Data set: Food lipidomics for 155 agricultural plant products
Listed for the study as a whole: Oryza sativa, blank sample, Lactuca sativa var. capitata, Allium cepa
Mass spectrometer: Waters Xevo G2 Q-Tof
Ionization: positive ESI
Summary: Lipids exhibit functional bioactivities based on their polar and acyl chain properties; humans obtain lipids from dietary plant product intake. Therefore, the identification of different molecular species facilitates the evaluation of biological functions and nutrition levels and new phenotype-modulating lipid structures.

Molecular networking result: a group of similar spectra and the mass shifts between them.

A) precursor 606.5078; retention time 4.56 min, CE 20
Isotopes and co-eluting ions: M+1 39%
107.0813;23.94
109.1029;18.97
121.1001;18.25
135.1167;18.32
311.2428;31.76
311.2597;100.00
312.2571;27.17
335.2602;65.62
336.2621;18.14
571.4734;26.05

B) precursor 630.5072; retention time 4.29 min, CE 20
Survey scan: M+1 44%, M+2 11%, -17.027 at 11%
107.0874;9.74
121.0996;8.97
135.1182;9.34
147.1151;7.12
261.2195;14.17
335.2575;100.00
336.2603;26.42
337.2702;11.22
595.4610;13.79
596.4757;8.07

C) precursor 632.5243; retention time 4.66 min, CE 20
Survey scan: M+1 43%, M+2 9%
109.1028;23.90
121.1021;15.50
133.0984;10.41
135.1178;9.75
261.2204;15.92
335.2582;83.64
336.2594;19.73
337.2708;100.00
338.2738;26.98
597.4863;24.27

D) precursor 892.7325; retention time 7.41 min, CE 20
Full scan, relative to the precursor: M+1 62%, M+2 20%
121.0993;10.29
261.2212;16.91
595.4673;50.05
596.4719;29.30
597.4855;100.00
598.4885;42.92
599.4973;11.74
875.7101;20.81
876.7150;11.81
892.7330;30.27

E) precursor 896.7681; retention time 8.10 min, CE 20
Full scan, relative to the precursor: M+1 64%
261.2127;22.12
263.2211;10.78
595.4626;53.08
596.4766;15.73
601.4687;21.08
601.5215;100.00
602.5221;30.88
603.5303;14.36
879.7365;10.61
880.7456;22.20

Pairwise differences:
C to D: +260.2082, +C18H28O
A to C: +26.0165, +C2H2
B to D: +262.2253, +C18H30O
D to E: +4.0356, +H4

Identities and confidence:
C: DG 18:2_18:3, C39H66O5, [M+NH4]+; diacylglycerol by its class-specific fragments.
D: Main product ions: 876.7150 C56H94NO6+, 875.7101 C57H95O6+, 597.4855 C39H65O4+, 596.4719 C38H62NO4+, 595.4673 C39H63O4+, 261.2212 C18H29O+. Composition C57H98NO6+; not identified further. Likely class: Glycerolipids. (p = 0.99)
A: Fragments are those of a diacylglycerol. Mass fits DG 16:1_18:3, C37H64O5, as [M+NH4]+.
B: Level 3: C39H64O5 | [M+NH4]+ | DG 18:3_18:3 or isomer.
E: Fragments: 880.7456 C56H98NO6+, 603.5303 C39H71O4+, 601.5215 C39H69O4+. Composition C57H102NO6+; not identified further. Likely class: Glycerolipids. (p = 0.96)
